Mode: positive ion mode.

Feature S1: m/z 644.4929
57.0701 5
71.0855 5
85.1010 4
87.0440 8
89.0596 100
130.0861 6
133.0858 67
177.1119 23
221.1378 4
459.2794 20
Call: Peaks explained: 459.2794 C20H43O11+, 177.1119 C8H17O4+, 133.0858 C6H13O3+, 89.0596 C4H9O2+, 87.0440 C4H7O2+, 57.0701 C4H9+. Composition C32H70NO11+; not identified further. Likely class: Organooxygen compounds. Confidence 0.96. Retention 7.1 min.

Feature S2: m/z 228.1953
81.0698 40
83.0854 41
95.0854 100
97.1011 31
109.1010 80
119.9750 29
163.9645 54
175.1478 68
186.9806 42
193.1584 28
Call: Composition C13H26NO2+; not identified further. Confidence 0.99. Retention 7.7 min.

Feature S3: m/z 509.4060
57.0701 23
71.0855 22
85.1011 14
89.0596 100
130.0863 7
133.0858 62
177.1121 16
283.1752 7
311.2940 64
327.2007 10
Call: Likely formula C27H56O8 ([M+H]+, ion C27H57O8+). Confidence 0.94. Retention 7.6 min.
Candidates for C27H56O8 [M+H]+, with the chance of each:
  CCCCCCCCCCCCCOCCOCCOCCOCCOCCOCCOCCO, p=0.30
  CC(C)CCCCCCCCCCOCCOCCOCCOCCOCCOCCOCCO, p=0.10
  not listed, p=0.60

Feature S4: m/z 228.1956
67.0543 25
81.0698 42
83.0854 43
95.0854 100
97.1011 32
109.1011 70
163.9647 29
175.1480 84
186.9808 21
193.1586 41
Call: Fragments: 175.1480 C13H19+, 109.1011 C8H13+, 95.0854 C7H11+, 83.0854 C6H11+. Composition C13H26NO2+; not identified further. Confidence 1.00. Retention 8.5 min.

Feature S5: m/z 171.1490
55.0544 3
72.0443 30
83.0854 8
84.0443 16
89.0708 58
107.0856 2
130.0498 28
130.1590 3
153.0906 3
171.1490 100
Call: Likely formula C9H18N2O ([M+H]+, ion C9H19N2O+). Confidence 0.92. Retention 8.0 min.
Candidates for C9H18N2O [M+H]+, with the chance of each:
  3-Cyclohexyl-1,1-dimethylurea, CN(C)C(=O)NC1CCCCC1, p=0.14
  not listed, p=0.86

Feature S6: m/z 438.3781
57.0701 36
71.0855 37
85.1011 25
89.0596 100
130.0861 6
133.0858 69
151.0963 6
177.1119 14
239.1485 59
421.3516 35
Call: Likely formula C23H48O6 ([M+NH4]+, ion C23H52NO6+). Likely class: Organooxygen compounds. Confidence 0.99. Retention 7.5 min.
Candidates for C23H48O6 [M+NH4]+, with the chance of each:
  2-[2-[2-[2-(2-tridecoxyethoxy)ethoxy]ethoxy]ethoxy]ethanol, CCCCCCCCCCCCCOCCOCCOCCOCCOCCO, p=0.30
  not listed, p=0.70

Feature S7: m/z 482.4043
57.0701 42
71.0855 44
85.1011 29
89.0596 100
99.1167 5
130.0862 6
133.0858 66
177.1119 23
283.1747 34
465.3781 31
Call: Fragment formulas: 465.3781 C25H53O7+, 283.1747 C12H27O7+, 99.1167 C7H15+, 85.1011 C6H13+, 71.0855 C5H11+, 57.0701 C4H9+. Likely formula C25H52O7 ([M+NH4]+, ion C25H56NO7+). Confidence 1.00. Retention 7.4 min.
Candidates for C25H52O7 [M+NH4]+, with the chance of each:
  CCCCCCCCCCCCCOCCOCCOCCOCCOCCOCCO, p=0.30
  CC(C)CCCCCCCCCCOCCOCCOCCOCCOCCOCCO, p=0.11
  not listed, p=0.59

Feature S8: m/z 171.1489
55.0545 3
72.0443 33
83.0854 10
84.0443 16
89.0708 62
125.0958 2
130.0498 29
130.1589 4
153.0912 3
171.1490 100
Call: Fragments: 89.0708 C3H9N2O+, 84.0443 C4H6NO+, 83.0854 C6H11+, 72.0443 C3H6NO+. Likely formula C9H18N2O ([M+H]+, ion C9H19N2O+). Confidence 0.92. Retention 8.3 min.
Candidates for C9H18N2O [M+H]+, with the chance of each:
  3-Cyclohexyl-1,1-dimethylurea, CN(C)C(=O)NC1CCCCC1, p=0.14
  not listed, p=0.86

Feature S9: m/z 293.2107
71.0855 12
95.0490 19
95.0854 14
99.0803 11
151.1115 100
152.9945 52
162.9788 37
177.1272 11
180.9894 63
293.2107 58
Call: Composition C18H29O3+; not identified further. Confidence 1.00. Retention 7.4 min.

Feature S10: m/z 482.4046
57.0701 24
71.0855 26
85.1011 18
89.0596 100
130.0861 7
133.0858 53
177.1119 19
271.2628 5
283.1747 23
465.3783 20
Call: Peaks explained: 283.1747 C12H27O7+, 71.0855 C5H11+, 57.0701 C4H9+. Likely formula C25H52O7 ([M+NH4]+, ion C25H56NO7+). Likely class: Organooxygen compounds. Confidence 0.99. Retention 7.7 min.
Candidates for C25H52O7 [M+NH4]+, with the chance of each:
  CCCCCCCCCCCCCOCCOCCOCCOCCOCCOCCO, p=0.30
  CC(C)CCCCCCCCCCOCCOCCOCCOCCOCCOCCO, p=0.11
  not listed, p=0.59

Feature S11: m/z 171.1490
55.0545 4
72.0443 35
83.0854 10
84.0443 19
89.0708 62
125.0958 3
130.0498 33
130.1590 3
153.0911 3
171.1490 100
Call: Likely formula C9H18N2O ([M+H]+, ion C9H19N2O+). Confidence 0.92. Retention 7.7 min.
Candidates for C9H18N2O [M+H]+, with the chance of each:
  3-Cyclohexyl-1,1-dimethylurea, CN(C)C(=O)NC1CCCCC1, p=0.14
  not listed, p=0.86

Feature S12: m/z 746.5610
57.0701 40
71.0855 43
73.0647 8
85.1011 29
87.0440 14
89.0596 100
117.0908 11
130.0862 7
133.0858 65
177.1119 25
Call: Likely formula C37H76O13 ([M+NH4]+, ion C37H80NO13+). Confidence 0.97. Retention 7.2 min.
Candidates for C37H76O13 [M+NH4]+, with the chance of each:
  CCCCCCCCCCCCCOCCOCCOCCOCCOCCOCCOCCOCCOCCOCCOCCOCCO, p=0.30
  CC(C)CCCCCCCCCCOCCOCCOCCOCCOCCOCCOCCOCCOCCOCCOCCOCCO, p=0.06
  not listed, p=0.64

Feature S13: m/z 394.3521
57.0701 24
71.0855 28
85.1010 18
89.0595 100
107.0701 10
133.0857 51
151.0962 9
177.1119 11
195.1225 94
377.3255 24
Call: Main product ions: 377.3255 C21H45O5+, 195.1225 C8H19O5+, 71.0855 C5H11+, 57.0701 C4H9+. Likely formula C21H44O5 ([M+NH4]+, ion C21H48NO5+). Likely class: Organooxygen compounds. Confidence 0.99. Retention 7.6 min.
Candidates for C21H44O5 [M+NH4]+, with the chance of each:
  2-[2-[2-(2-tridecoxyethoxy)ethoxy]ethoxy]ethanol, CCCCCCCCCCCCCOCCOCCOCCOCCO, p=0.30
  2-[2-[2-[2-(11-methyldodecoxy)ethoxy]ethoxy]ethoxy]ethanol, CC(C)CCCCCCCCCCOCCOCCOCCOCCO, p=0.05
  not listed, p=0.65

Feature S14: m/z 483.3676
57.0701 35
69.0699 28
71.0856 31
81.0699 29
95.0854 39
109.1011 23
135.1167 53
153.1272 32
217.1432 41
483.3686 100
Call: Ion formula probably C28H51O6+. Confidence 0.62. Retention 8.4 min.

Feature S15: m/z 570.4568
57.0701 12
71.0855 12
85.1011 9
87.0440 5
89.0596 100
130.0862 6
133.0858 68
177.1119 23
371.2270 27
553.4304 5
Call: Composition C29H64NO9+; not identified further. Confidence 0.97. Retention 7.5 min.

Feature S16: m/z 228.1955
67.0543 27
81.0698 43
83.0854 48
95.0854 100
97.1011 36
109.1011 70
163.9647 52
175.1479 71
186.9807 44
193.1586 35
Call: Fragments: 175.1479 C13H19+, 109.1011 C8H13+, 97.1011 C7H13+, 95.0854 C7H11+, 83.0854 C6H11+, 81.0698 C6H9+. Composition C13H26NO2+; not identified further. Confidence 0.99. Retention 8.7 min.

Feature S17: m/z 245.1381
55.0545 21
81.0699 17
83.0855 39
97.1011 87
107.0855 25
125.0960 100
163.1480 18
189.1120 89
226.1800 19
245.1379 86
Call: Peaks explained: 189.1120 C9H17O4+, 125.0960 C8H13O+, 107.0855 C8H11+, 97.1011 C7H13+, 83.0855 C6H11+, 55.0545 C4H7+. Level 3: related to the [M+H]+ ion of Diethyl 2-methyl-3-oxosuccinate, CCOC(=O)C(=O)C(C)C(=O)OCC, with +C3H6 (+42.0470 Da). So [M+H]+ of C12H20O5. The formula is firmer than the structure. Retention 8.6 min.

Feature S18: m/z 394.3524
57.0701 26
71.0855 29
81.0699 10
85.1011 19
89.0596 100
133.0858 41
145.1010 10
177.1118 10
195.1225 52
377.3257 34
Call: Likely formula C21H44O5 ([M+NH4]+, ion C21H48NO5+). Confidence 0.97. Retention 7.8 min.
Candidates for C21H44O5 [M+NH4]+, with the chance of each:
  2-[2-[2-(2-tridecoxyethoxy)ethoxy]ethoxy]ethanol, CCCCCCCCCCCCCOCCOCCOCCOCCO, p=0.30
  2-[2-[2-[2-(11-methyldodecoxy)ethoxy]ethoxy]ethoxy]ethanol, CC(C)CCCCCCCCCCOCCOCCOCCOCCO, p=0.05
  not listed, p=0.65

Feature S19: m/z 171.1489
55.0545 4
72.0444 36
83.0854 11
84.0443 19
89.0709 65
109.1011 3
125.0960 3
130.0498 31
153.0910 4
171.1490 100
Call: Likely formula C9H18N2O ([M+H]+, ion C9H19N2O+). Confidence 0.92. Retention 7.4 min.
Candidates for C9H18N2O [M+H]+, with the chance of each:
  3-Cyclohexyl-1,1-dimethylurea, CN(C)C(=O)NC1CCCCC1, p=0.14
  not listed, p=0.86

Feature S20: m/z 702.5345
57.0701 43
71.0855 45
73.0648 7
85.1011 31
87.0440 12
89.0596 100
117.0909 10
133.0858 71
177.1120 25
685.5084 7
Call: Fragments: 177.1120 C8H17O4+, 133.0858 C6H13O3+, 89.0596 C4H9O2+, 85.1011 C6H13+, 71.0855 C5H11+, 57.0701 C4H9+. Likely formula C35H72O12 ([M+NH4]+, ion C35H76NO12+). Confidence 0.96. Retention 7.2 min.
Candidates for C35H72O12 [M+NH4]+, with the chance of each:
  CCCCCCCCCCCCCOCCOCCOCCOCCOCCOCCOCCOCCOCCOCCOCCO, p=0.30
  CC(C)CCCCCCCCCCOCCOCCOCCOCCOCCOCCOCCOCCOCCOCCOCCO, p=0.08
  not listed, p=0.62

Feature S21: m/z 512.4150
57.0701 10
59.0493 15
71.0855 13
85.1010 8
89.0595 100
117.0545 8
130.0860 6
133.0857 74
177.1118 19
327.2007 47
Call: Fragment formulas: 327.2007 C14H31O8+, 177.1118 C8H17O4+, 133.0857 C6H13O3+, 89.0595 C4H9O2+. Composition C26H58NO8+; not identified further. Confidence 0.99. Retention 7.2 min.

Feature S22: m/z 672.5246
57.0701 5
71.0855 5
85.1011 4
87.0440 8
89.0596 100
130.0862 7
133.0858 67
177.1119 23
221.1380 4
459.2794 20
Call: Likely formula C34H70O11 ([M+NH4]+, ion C34H74NO11+). Confidence 0.91. Retention 7.9 min.
Candidates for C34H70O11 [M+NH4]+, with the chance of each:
  CCCCCCCCCCCCCCOCCOCCOCCOCCOCCOCCOCCOCCOCCOCCO, p=0.28
  CCCCCCCCCCCCC(C)OCCOCCOCCOCCOCCOCCOCCOCCOCCOCCO (in silico), p=0.05
  not listed, p=0.67

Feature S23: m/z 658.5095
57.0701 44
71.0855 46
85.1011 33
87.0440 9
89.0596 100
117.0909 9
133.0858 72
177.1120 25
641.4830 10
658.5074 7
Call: Fragment formulas: 133.0858 C6H13O3+, 89.0596 C4H9O2+. Composition C33H72NO11+; not identified further. Confidence 1.00. Retention 7.2 min.

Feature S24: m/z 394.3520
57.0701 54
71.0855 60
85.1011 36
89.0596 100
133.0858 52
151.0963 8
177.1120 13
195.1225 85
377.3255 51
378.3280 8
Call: Fragment formulas: 195.1225 C8H19O5+, 71.0855 C5H11+, 57.0701 C4H9+. Likely formula C21H44O5 ([M+NH4]+, ion C21H48NO5+). Likely class: Organooxygen compounds. Confidence 0.99. Retention 7.4 min.
Candidates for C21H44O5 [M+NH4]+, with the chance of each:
  2-[2-[2-(2-tridecoxyethoxy)ethoxy]ethoxy]ethanol, CCCCCCCCCCCCCOCCOCCOCCOCCO, p=0.30
  2-[2-[2-[2-(11-methyldodecoxy)ethoxy]ethoxy]ethoxy]ethanol, CC(C)CCCCCCCCCCOCCOCCOCCOCCO, p=0.05
  not listed, p=0.65

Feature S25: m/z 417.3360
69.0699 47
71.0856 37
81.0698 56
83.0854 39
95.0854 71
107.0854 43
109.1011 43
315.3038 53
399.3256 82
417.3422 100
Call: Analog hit: 22R-hydroxycholesterol (LMST01010086) | CC(C)CCC(O)C(C)C1CCC2C3CC=C4CC(O)CCC4(C)C3CCC12C | [M+H-H2O]+ | delta +31.9898 | +O2. Ion formula C27H45O3+. The formula is firmer than the structure. Retention 8.2 min.

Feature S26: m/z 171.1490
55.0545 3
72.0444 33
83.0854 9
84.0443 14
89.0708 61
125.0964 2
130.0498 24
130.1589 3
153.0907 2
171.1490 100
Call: Assigned ions: 89.0708 C3H9N2O+, 84.0443 C4H6NO+, 83.0854 C6H11+, 72.0444 C3H6NO+. Likely formula C9H18N2O ([M+H]+, ion C9H19N2O+). Confidence 0.92. Retention 8.5 min.
Candidates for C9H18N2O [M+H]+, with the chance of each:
  3-Cyclohexyl-1,1-dimethylurea, CN(C)C(=O)NC1CCCCC1, p=0.14
  not listed, p=0.86

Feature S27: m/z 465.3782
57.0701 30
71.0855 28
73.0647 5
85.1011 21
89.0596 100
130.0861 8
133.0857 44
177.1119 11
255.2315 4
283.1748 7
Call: Likely formula C25H52O7 ([M+H]+, ion C25H53O7+). Confidence 0.97. Retention 7.7 min.
Candidates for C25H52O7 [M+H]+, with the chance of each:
  CCCCCCCCCCCCCOCCOCCOCCOCCOCCOCCO, p=0.30
  CC(C)CCCCCCCCCCOCCOCCOCCOCCOCCOCCO, p=0.12
  not listed, p=0.58

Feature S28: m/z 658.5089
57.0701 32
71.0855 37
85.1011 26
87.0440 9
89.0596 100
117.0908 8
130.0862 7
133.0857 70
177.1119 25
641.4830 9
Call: Fragments: 133.0857 C6H13O3+, 89.0596 C4H9O2+. Composition C33H72NO11+; not identified further. Likely class: Organooxygen compounds. Confidence 1.00. Retention 7.3 min.

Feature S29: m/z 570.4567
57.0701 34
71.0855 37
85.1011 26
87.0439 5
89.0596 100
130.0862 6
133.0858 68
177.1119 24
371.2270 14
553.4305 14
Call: Composition C29H64NO9+; not identified further. Confidence 1.00. Retention 7.4 min.

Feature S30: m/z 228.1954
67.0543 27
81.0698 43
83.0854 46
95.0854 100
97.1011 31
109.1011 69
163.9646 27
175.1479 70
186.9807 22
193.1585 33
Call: Peaks explained: 175.1479 C13H19+, 109.1011 C8H13+, 95.0854 C7H11+, 83.0854 C6H11+. Composition C13H26NO2+; not identified further. Confidence 1.00. Retention 8.3 min.

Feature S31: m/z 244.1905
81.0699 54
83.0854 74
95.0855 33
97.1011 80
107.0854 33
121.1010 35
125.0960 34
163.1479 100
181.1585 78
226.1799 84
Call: Peaks explained: 226.1799 C13H24NO2+, 163.1479 C12H19+. Composition C13H26NO3+; not identified further. Confidence 1.00. Retention 8.5 min.

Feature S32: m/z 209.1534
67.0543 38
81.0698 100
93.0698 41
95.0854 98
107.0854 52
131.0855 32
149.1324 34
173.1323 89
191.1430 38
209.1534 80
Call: Composition C13H21O2+; not identified further. Confidence 1.00. Retention 8.4 min.

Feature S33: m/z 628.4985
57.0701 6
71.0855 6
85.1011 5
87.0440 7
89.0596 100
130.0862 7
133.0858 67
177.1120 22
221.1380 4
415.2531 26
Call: Likely formula C32H66O10 ([M+NH4]+, ion C32H70NO10+). Confidence 0.96. Retention 7.9 min.
Candidates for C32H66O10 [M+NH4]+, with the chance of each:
  CCCCCCCCCCCCCCOCCOCCOCCOCCOCCOCCOCCOCCOCCO, p=0.50
  not listed, p=0.50

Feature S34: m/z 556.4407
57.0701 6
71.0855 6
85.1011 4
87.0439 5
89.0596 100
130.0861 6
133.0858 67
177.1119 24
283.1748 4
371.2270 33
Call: Composition C28H62NO9+; not identified further. Confidence 1.00. Retention 7.2 min.

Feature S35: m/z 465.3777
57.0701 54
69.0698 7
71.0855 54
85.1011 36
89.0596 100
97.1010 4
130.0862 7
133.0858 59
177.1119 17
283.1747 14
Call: Fragment formulas: 85.1011 C6H13+, 71.0855 C5H11+, 57.0701 C4H9+. Likely formula C25H52O7 ([M+H]+, ion C25H53O7+). Confidence 0.97. Retention 7.3 min.
Candidates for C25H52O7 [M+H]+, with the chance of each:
  CCCCCCCCCCCCCOCCOCCOCCOCCOCCOCCO, p=0.30
  CC(C)CCCCCCCCCCOCCOCCOCCOCCOCCOCCO, p=0.12
  not listed, p=0.58

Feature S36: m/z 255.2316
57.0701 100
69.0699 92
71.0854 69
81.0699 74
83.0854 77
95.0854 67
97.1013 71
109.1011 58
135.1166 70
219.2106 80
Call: Composition C16H31O2+; not identified further. Confidence 1.00. Retention 7.9 min.

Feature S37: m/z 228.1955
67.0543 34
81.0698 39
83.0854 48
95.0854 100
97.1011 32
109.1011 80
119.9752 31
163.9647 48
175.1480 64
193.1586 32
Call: Main product ions: 175.1480 C13H19+, 109.1011 C8H13+, 95.0854 C7H11+, 83.0854 C6H11+, 81.0698 C6H9+, 67.0543 C5H7+. Composition C13H26NO2+; not identified further. Confidence 0.99. Retention 7.5 min.

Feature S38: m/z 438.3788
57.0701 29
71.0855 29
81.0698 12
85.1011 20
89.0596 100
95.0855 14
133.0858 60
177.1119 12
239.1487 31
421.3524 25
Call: Fragments: 421.3524 C23H49O6+, 239.1487 C10H23O6+, 95.0855 C7H11+, 85.1011 C6H13+, 71.0855 C5H11+, 57.0701 C4H9+. Likely formula C23H48O6 ([M+NH4]+, ion C23H52NO6+). Likely class: Organooxygen compounds. Confidence 0.91. Retention 7.8 min.
Candidates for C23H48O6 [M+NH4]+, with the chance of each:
  2-[2-[2-[2-(2-tridecoxyethoxy)ethoxy]ethoxy]ethoxy]ethanol, CCCCCCCCCCCCCOCCOCCOCCOCCOCCO, p=0.49
  not listed, p=0.51

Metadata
Source given for the study: built environment
MS platform: Q Exactive
Surface location: couch_Rarmrest
Material: leather surface swab
Method: C18 positive ESI Q Exactive Plus
Extract: 50% ethanol
Setting: research building
Title: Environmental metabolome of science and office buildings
Keywords: built environment
